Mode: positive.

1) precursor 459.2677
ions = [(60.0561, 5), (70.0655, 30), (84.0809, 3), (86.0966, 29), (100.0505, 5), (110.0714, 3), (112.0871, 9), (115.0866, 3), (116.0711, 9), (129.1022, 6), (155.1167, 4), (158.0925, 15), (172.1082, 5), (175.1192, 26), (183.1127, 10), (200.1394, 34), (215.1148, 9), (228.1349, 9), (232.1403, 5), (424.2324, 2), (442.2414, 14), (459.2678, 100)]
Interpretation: C18H35N8O6+; most likely C18H34N8O6 as [M+H]+. No structure assigned. RT = 21 s.
Candidates for C18H34N8O6 [M+H]+, with the chance of each: CC(C)CC(NC(=O)C(N)CC(N)=O)C(=O)NCC(=O)NC(CCCNC(=N)N)C(=O)O (in silico) 0.12; something else 0.88

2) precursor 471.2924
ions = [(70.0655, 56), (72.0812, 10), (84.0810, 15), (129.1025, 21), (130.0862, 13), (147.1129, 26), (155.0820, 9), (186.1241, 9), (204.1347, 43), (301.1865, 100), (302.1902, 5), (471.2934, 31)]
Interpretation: Main product ions: 301.1865 C13H25N4O4+, 204.1347 C8H18N3O3+, 147.1129 C6H15N2O2+, 70.0655 C4H8N+. C21H39N6O6+; most likely C21H38N6O6 as [M+H]+. No structure assigned. RT = 31 s.
Candidates for C21H38N6O6 [M+H]+, with the chance of each: CC(NC(=O)C(N)C(C)C)C(=O)NCC(=O)N1CCCC1C(=O)NC(CCCCN)C(=O)O (in silico) 0.20; something else 0.80

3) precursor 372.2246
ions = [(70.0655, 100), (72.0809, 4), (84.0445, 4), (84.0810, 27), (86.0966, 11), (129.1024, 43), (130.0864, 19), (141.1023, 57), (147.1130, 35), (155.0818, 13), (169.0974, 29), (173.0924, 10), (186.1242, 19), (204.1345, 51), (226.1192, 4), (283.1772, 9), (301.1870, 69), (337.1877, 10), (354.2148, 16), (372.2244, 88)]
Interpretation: Assigned ions: 301.1870 C13H25N4O4+, 141.1023 C7H13N2O+, 70.0655 C4H8N+. Level 3: related to the [M+H]+ ion of alanylprolyllysine, CC(N)C(=O)N1CCCC1C(=O)NC(CCCCN)C(=O)O, with +C2H3NO (+57.0215 Da). (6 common, 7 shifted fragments) Likely C16H29N5O5, observed as [M+H]+. The scaffold is a hypothesis. RT = 32 s

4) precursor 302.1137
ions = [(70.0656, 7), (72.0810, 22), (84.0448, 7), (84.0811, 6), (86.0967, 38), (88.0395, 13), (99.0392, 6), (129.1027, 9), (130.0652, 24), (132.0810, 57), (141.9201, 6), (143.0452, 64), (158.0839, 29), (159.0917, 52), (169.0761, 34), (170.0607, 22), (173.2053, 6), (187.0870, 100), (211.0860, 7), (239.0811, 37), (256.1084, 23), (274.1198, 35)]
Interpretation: Assigned ions: 187.0870 C11H11N2O+, 143.0452 C5H7N2O3+. Ion formula probably C15H16N3O4+. RT = 133 s

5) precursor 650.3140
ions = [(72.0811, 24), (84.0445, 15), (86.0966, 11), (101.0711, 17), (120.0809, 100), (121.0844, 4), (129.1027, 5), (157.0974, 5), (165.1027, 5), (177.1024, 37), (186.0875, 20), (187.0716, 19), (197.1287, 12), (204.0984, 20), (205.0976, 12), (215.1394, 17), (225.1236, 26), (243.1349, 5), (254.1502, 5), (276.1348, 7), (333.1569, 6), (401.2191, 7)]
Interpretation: Peaks explained: 225.1236 C11H17N2O3+, 177.1024 C10H13N2O+, 120.0809 C8H10N+, 72.0811 C4H10N+. C29H44N7O10+; most likely C29H43N7O10 as [M+H]+. No structure assigned. Likely class: Polypeptides. RT = 159 s.
Candidates for C29H43N7O10 [M+H]+, with the chance of each: CC(C)CC(NC(=O)C(N)CCC(=O)O)C(=O)NCC(=O)NC(Cc1ccccc1)C(=O)NC(CCC(N)=O)C(=O)NCC(=O)O (in silico) 0.15; something else 0.85

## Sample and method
Organism: Mus musculus
Instrument: Q Exactive
Preparation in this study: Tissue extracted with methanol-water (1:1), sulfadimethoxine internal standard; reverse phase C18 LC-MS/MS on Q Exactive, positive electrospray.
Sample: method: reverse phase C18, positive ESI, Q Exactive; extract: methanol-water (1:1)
Study: ABX 3D Mouse Plates 1-16
Accession: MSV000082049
